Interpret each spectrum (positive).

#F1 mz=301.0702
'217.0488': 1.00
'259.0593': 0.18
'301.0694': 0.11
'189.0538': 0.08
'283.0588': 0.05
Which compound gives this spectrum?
Composition C16H13O6+; not identified further. RT 18.5 min.
Assigned peaks: 189.0538: C11H9O3+ (loss of C5H4O3) | 217.0488: C12H9O4+ (loss of C4H4O2) | 259.0593: C14H11O5+ (loss of C2H2O) | 283.0588: C16H11O5+ (loss of H2O) | 301.0694: C16H13O6+ precursor

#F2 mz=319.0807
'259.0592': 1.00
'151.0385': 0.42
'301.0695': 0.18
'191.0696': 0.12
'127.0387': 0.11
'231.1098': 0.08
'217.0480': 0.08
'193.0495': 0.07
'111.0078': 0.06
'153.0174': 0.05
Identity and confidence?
[M+H]+, C16H14O7, c1(=O)cc(O)oc(CC2(O)CC(=O)c3c(C)cc(O)cc3O2)c1, Octoketide 4b [level 2]. RT 18.5 min.
Assigned peaks: 111.0078: C5H3O3+ from *c1cc(=O)cc(O)o1 | 127.0387: C6H7O3+ from *Cc1cc(=O)cc(O)o1 | 151.0385: C8H7O3+ (loss of C8H8O4) | 153.0174: C7H5O4+ (loss of C9H10O3) | 191.0696: C11H11O3+ (loss of C5H4O4) | 193.0495: C10H9O4+ from *C1(O)CC(=O)c2c(C)cc(O)cc2O1 | 217.0480: C12H9O4+ (loss of C4H6O3) | 259.0592: C14H11O5+ (loss of C2H4O2) | 301.0695: C16H13O6+ (loss of H2O)

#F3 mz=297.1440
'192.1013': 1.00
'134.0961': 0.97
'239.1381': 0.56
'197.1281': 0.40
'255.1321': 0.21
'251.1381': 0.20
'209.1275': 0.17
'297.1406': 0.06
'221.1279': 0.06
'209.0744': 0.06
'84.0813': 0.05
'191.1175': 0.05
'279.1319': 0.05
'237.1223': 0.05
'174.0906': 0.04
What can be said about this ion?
Likely formula C14H20N2O5 ([M+H]+, ion C14H21N2O5+). Likely class: Carboxylic acids and derivatives. RT 18.5 min.
Ranked candidates for C14H20N2O5 [M+H]+: CC(=O)NC(CCCCn1cccc1C(=O)CO)C(=O)O (in silico) 11% | CC(=O)NC(CCCCn1c(C=O)ccc1CO)C(=O)O (in silico) 3% | other 86%
Assigned peaks: 84.0813: C5H10N+ | 134.0961: C9H12N+ (loss of C5H9NO5) | 174.0906: C11H12NO+ (loss of C3H9NO4) | 191.1175: C11H15N2O+ (loss of C3H6O4) | 192.1013: C11H14NO2+ (loss of C3H7NO3) | 197.1281: C10H17N2O2+ (loss of C4H4O3) | 209.1275: C11H17N2O2+ (loss of C3H4O3) | 221.1279: C12H17N2O2+ (loss of C2H4O3) | 237.1223: C12H17N2O3+ (loss of C2H4O2) | 239.1381: C12H19N2O3+ (loss of C2H2O2) | 251.1381: C13H19N2O3+ (loss of CH2O2) | 255.1321: C12H19N2O4+ (loss of C2H2O) | 279.1319: C14H19N2O4+ (loss of H2O) | 297.1406: C14H21N2O5+ precursor

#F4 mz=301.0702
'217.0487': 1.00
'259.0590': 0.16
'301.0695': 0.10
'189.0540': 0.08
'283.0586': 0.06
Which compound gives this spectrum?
Composition C16H13O6+; not identified further. RT 18.5 min.
Assigned peaks: 189.0540: C11H9O3+ (loss of C5H4O3) | 217.0487: C12H9O4+ (loss of C4H4O2) | 259.0590: C14H11O5+ (loss of C2H2O) | 283.0586: C16H11O5+ (loss of H2O) | 301.0695: C16H13O6+ precursor

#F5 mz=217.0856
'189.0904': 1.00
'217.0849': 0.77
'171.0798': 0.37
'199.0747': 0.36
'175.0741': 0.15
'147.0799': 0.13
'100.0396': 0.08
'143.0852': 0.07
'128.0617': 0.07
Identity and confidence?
Composition C13H13O3+; not identified further. RT 18.5 min.
Assigned peaks: 143.0852: C11H11+ (loss of C2H2O3) | 147.0799: C10H11O+ (loss of C3H2O2) | 171.0798: C12H11O+ (loss of CH2O2) | 175.0741: C11H11O2+ (loss of C2H2O) | 189.0904: C12H13O2+ (loss of CO) | 199.0747: C13H11O2+ (loss of H2O) | 217.0849: C13H13O3+ precursor

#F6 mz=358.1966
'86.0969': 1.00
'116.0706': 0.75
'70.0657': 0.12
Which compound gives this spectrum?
Likely formula C16H27N3O6 ([M+H]+, ion C16H28N3O6+). Likely class: Carboxylic acids and derivatives. RT 18.5 min.
Ranked candidates for C16H27N3O6 [M+H]+: CCC(C)C(NC(=O)C(CO)NC(C)=O)C(=O)N1CCCC1C(=O)O (in silico) 12% | other 88%
Assigned peaks: 70.0657: C4H8N+ | 86.0969: C5H12N+ | 116.0706: C5H10NO2+

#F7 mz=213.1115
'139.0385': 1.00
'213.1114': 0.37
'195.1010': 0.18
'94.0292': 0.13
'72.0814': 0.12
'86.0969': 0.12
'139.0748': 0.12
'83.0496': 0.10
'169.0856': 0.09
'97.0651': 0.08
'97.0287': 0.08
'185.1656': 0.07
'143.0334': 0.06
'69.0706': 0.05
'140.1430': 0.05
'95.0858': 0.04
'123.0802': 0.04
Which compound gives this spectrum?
Formula only (level 4): C11H16O4, [M+H]+. RT 18.5 min.
Assigned peaks: 69.0706: C5H9+ (loss of C6H8O4) | 83.0496: C5H7O+ (loss of C6H10O3) | 95.0858: C7H11+ (loss of C4H6O4) | 97.0287: C5H5O2+ (loss of C6H12O2) | 97.0651: C6H9O+ (loss of C5H8O3) | 123.0802: C8H11O+ (loss of C3H6O3) | 139.0385: C7H7O3+ (loss of C4H10O) | 139.0748: C8H11O2+ (loss of C3H6O2) | 143.0334: C6H7O4+ (loss of C5H10) | 169.0856: C9H13O3+ (loss of C2H4O) | 195.1010: C11H15O3+ (loss of H2O) | 213.1114: C11H17O4+ precursor

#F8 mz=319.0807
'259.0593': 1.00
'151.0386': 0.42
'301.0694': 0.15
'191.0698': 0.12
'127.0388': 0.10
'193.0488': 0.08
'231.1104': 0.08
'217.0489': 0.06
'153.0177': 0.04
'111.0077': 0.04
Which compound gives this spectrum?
Level 2: Octoketide 4b | C16H14O7 | [M+H]+ | Cc1cc(O)cc2c1C(=O)CC(O)(Cc1cc(=O)cc(O)o1)O2. RT 18.5 min.
Assigned peaks: 111.0077: C5H3O3+ from *c1cc(=O)cc(O)o1 | 127.0388: C6H7O3+ from *Cc1cc(=O)cc(O)o1 | 151.0386: C8H7O3+ (loss of C8H8O4) | 153.0177: C7H5O4+ (loss of C9H10O3) | 191.0698: C11H11O3+ (loss of C5H4O4) | 193.0488: C10H9O4+ from *C1(O)CC(=O)c2c(C)cc(O)cc2O1 | 217.0489: C12H9O4+ (loss of C4H6O3) | 259.0593: C14H11O5+ (loss of C2H4O2) | 301.0694: C16H13O6+ (loss of H2O)

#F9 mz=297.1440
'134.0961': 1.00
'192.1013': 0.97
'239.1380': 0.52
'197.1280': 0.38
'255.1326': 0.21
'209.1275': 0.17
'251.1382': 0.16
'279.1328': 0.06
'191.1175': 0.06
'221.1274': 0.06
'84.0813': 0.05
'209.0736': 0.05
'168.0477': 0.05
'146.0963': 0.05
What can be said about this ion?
Likely formula C14H20N2O5 ([M+H]+, ion C14H21N2O5+). RT 18.5 min.
Ranked candidates for C14H20N2O5 [M+H]+: CC(=O)NC(CCCCn1cccc1C(=O)CO)C(=O)O (in silico) 11% | CC(=O)NC(CCCCn1c(C=O)ccc1CO)C(=O)O (in silico) 3% | other 86%
Assigned peaks: 84.0813: C5H10N+ | 134.0961: C9H12N+ (loss of C5H9NO5) | 146.0963: C10H12N+ (loss of C4H9NO5) | 191.1175: C11H15N2O+ (loss of C3H6O4) | 192.1013: C11H14NO2+ (loss of C3H7NO3) | 197.1280: C10H17N2O2+ (loss of C4H4O3) | 209.1275: C11H17N2O2+ (loss of C3H4O3) | 221.1274: C12H17N2O2+ (loss of C2H4O3) | 239.1380: C12H19N2O3+ (loss of C2H2O2) | 251.1382: C13H19N2O3+ (loss of CH2O2) | 255.1326: C12H19N2O4+ (loss of C2H2O) | 279.1328: C14H19N2O4+ (loss of H2O)

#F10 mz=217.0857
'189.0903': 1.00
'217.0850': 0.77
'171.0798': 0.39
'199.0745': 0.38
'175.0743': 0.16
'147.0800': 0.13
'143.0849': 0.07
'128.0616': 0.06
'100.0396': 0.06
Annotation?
Composition C13H13O3+; not identified further. RT 18.5 min.
Assigned peaks: 143.0849: C11H11+ (loss of C2H2O3) | 147.0800: C10H11O+ (loss of C3H2O2) | 171.0798: C12H11O+ (loss of CH2O2) | 175.0743: C11H11O2+ (loss of C2H2O) | 189.0903: C12H13O2+ (loss of CO) | 199.0745: C13H11O2+ (loss of H2O) | 217.0850: C13H13O3+ precursor

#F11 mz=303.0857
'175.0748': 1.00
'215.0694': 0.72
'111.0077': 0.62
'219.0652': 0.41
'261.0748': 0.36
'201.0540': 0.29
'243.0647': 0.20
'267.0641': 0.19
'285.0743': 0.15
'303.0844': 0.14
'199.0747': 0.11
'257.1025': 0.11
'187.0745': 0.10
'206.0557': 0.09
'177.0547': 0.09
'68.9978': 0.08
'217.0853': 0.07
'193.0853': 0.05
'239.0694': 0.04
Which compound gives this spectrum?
Likely formula C16H14O6 ([M+H]+, ion C16H15O6+). RT 18.5 min.
Ranked candidates for C16H14O6 [M+H]+: CC1(O)CC(=O)c2c(Cc3cc(O)cc(=O)o3)cccc2O1 26% | Mutactin, Cc1cc(O)c2c(c1-c1cc(=O)cc(O)o1)CC(O)CC2=O 11% | CC1(O)CC(=O)c2c(O)cccc2C1c1cc(O)cc(=O)o1 11% | other 52%
Assigned peaks: 68.9978: C3HO2+ | 111.0077: C5H3O3+ (loss of C11H12O3) | 175.0748: C11H11O2+ (loss of C5H4O4) | 177.0547: C10H9O3+ (loss of C6H6O3) | 187.0745: C12H11O2+ (loss of C4H4O4) | 199.0747: C13H11O2+ (loss of C3H4O4) | 201.0540: C12H9O3+ (loss of C4H6O3) | 215.0694: C13H11O3+ (loss of C3H4O3) | 217.0853: C13H13O3+ (loss of C3H2O3) | 219.0652: C12H11O4+ (loss of C4H4O2) | 239.0694: C15H11O3+ (loss of CH2O2 + H2O) | 243.0647: C14H11O4+ (loss of C2H4O2) | 261.0748: C14H13O5+ (loss of C2H2O) | 267.0641: C16H11O4+ (loss of 2 H2O) | 285.0743: C16H13O5+ (loss of H2O) | 303.0844: C16H15O6+ precursor

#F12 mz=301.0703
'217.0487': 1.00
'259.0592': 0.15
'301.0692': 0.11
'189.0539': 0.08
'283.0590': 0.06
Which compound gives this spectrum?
Composition C16H13O6+; not identified further. RT 18.5 min.
Assigned peaks: 189.0539: C11H9O3+ (loss of C5H4O3) | 217.0487: C12H9O4+ (loss of C4H4O2) | 259.0592: C14H11O5+ (loss of C2H2O) | 283.0590: C16H11O5+ (loss of H2O) | 301.0692: C16H13O6+ precursor

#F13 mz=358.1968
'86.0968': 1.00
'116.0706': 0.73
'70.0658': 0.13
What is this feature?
Likely formula C16H27N3O6 ([M+H]+, ion C16H28N3O6+). Likely class: Carboxylic acids and derivatives. RT 18.5 min.
Ranked candidates for C16H27N3O6 [M+H]+: CCC(C)C(NC(=O)C(CO)NC(C)=O)C(=O)N1CCCC1C(=O)O (in silico) 12% | other 88%
Assigned peaks: 70.0658: C4H8N+ | 86.0968: C5H12N+ | 116.0706: C5H10NO2+

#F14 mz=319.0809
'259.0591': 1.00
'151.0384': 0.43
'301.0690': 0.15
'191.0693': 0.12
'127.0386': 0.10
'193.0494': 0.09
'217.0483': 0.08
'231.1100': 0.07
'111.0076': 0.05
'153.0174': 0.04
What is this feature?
Level 2: Octoketide 4b | C16H14O7 | [M+H]+ | O1c2cc(O)cc(C)c2C(=O)CC1(O)Cc1cc(=O)cc(O)o1. RT 18.5 min.
Assigned peaks: 111.0076: C5H3O3+ from *c1cc(=O)cc(O)o1 | 127.0386: C6H7O3+ from *Cc1cc(=O)cc(O)o1 | 151.0384: C8H7O3+ (loss of C8H8O4) | 153.0174: C7H5O4+ (loss of C9H10O3) | 191.0693: C11H11O3+ (loss of C5H4O4) | 193.0494: C10H9O4+ from *C1(O)CC(=O)c2c(C)cc(O)cc2O1 | 217.0483: C12H9O4+ (loss of C4H6O3) | 259.0591: C14H11O5+ (loss of C2H4O2) | 301.0690: C16H13O6+ (loss of H2O)

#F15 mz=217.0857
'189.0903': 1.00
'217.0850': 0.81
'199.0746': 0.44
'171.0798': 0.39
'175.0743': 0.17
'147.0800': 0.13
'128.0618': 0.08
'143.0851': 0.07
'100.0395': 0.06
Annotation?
Composition C13H13O3+; not identified further. RT 18.5 min.
Assigned peaks: 143.0851: C11H11+ (loss of C2H2O3) | 147.0800: C10H11O+ (loss of C3H2O2) | 171.0798: C12H11O+ (loss of CH2O2) | 175.0743: C11H11O2+ (loss of C2H2O) | 189.0903: C12H13O2+ (loss of CO) | 199.0746: C13H11O2+ (loss of H2O) | 217.0850: C13H13O3+ precursor

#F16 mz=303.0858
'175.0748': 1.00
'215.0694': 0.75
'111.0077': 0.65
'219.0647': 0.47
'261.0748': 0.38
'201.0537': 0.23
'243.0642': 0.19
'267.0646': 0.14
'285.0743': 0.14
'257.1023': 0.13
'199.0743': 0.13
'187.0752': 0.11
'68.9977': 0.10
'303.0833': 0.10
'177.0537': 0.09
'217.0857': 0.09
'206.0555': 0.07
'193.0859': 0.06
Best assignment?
Likely formula C16H14O6 ([M+H]+, ion C16H15O6+). RT 18.5 min.
Ranked candidates for C16H14O6 [M+H]+: CC1(O)CC(=O)c2c(Cc3cc(O)cc(=O)o3)cccc2O1 26% | Mutactin, Cc1cc(O)c2c(c1-c1cc(=O)cc(O)o1)CC(O)CC2=O 11% | CC1(O)CC(=O)c2c(O)cccc2C1c1cc(O)cc(=O)o1 11% | other 52%
Assigned peaks: 68.9977: C3HO2+ | 111.0077: C5H3O3+ (loss of C11H12O3) | 175.0748: C11H11O2+ (loss of C5H4O4) | 177.0537: C10H9O3+ (loss of C6H6O3) | 187.0752: C12H11O2+ (loss of C4H4O4) | 199.0743: C13H11O2+ (loss of C3H4O4) | 201.0537: C12H9O3+ (loss of C4H6O3) | 215.0694: C13H11O3+ (loss of C3H4O3) | 217.0857: C13H13O3+ (loss of C3H2O3) | 219.0647: C12H11O4+ (loss of C4H4O2) | 243.0642: C14H11O4+ (loss of C2H4O2) | 261.0748: C14H13O5+ (loss of C2H2O) | 267.0646: C16H11O4+ (loss of 2 H2O) | 285.0743: C16H13O5+ (loss of H2O) | 303.0833: C16H15O6+ precursor

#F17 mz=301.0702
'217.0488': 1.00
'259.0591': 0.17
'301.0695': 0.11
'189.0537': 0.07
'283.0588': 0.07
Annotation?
Composition C16H13O6+; not identified further. RT 18.5 min.
Assigned peaks: 189.0537: C11H9O3+ (loss of C5H4O3) | 217.0488: C12H9O4+ (loss of C4H4O2) | 259.0591: C14H11O5+ (loss of C2H2O) | 283.0588: C16H11O5+ (loss of H2O) | 301.0695: C16H13O6+ precursor

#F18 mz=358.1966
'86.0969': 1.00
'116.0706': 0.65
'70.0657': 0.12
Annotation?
Likely formula C16H27N3O6 ([M+H]+, ion C16H28N3O6+). Likely class: Carboxylic acids and derivatives. RT 18.6 min.
Ranked candidates for C16H27N3O6 [M+H]+: CCC(C)C(NC(=O)C(CO)NC(C)=O)C(=O)N1CCCC1C(=O)O (in silico) 12% | other 88%
Assigned peaks: 70.0657: C4H8N+ | 86.0969: C5H12N+ | 116.0706: C5H10NO2+

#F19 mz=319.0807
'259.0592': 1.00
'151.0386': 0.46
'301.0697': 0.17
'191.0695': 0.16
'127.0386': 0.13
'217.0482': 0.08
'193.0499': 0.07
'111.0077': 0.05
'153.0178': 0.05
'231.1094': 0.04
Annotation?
Putatively Octoketide 4b (C16H14O7, [M+H]+): Cc1cc(O)cc2c1C(=O)CC(O)(Cc1cc(=O)cc(O)o1)O2. RT 18.6 min.
Assigned peaks: 111.0077: C5H3O3+ from *c1cc(=O)cc(O)o1 | 127.0386: C6H7O3+ from *Cc1cc(=O)cc(O)o1 | 151.0386: C8H7O3+ (loss of C8H8O4) | 153.0178: C7H5O4+ (loss of C9H10O3) | 191.0695: C11H11O3+ (loss of C5H4O4) | 193.0499: C10H9O4+ from *C1(O)CC(=O)c2c(C)cc(O)cc2O1 | 217.0482: C12H9O4+ (loss of C4H6O3) | 259.0592: C14H11O5+ (loss of C2H4O2) | 301.0697: C16H13O6+ (loss of H2O)

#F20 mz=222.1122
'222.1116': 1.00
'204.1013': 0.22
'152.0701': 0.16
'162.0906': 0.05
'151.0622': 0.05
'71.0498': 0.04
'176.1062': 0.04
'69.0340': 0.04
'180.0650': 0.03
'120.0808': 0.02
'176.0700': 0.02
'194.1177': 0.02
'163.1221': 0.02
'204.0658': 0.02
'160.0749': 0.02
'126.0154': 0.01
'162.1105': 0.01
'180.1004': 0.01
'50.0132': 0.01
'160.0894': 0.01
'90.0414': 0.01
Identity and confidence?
Likely formula C12H15NO3 ([M+H]+, ion C12H16NO3+). RT 18.6 min.
Ranked candidates for C12H15NO3 [M+H]+: 8-butanoyl-1,2,5,6-tetrahydroindolizine-3,7-dione, CCCC(=O)C1=C2CCC(=O)N2CCC1=O 5% | 1-(6-amino-2,3-dihydro-1,4-benzodioxin-7-yl)butan-1-one, CCCC(=O)c1cc2c(cc1N)OCCO2 5% | other 90%
Assigned peaks: 69.0340: C4H5O+ (loss of C8H11NO2) | 71.0498: C4H7O+ (loss of C8H9NO2) | 120.0808: C8H10N+ (loss of C4H6O3) | 151.0622: C8H9NO2+• | 152.0701: C8H10NO2+ (loss of C4H6O) | 160.0749: C10H10NO+ (loss of C2H6O2) | 162.0906: C10H12NO+ (loss of C2H4O2) | 176.0700: C10H10NO2+ (loss of C2H6O) | 176.1062: C11H14NO+ (loss of CH2O2) | 180.0650: C9H10NO3+ (loss of C3H6) | 180.1004: C10H14NO2+ (loss of C2H2O) | 194.1177: C11H16NO2+ (loss of CO) | 204.1013: C12H14NO2+ (loss of H2O) | 222.1116: C12H16NO3+ precursor

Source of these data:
Species: Streptomyces coelicolor
Instrument: Diones UltiMate 3000
Preparation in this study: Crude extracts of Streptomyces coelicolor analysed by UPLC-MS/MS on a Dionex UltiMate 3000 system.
Study: Streptomyces data August 2019
Accession: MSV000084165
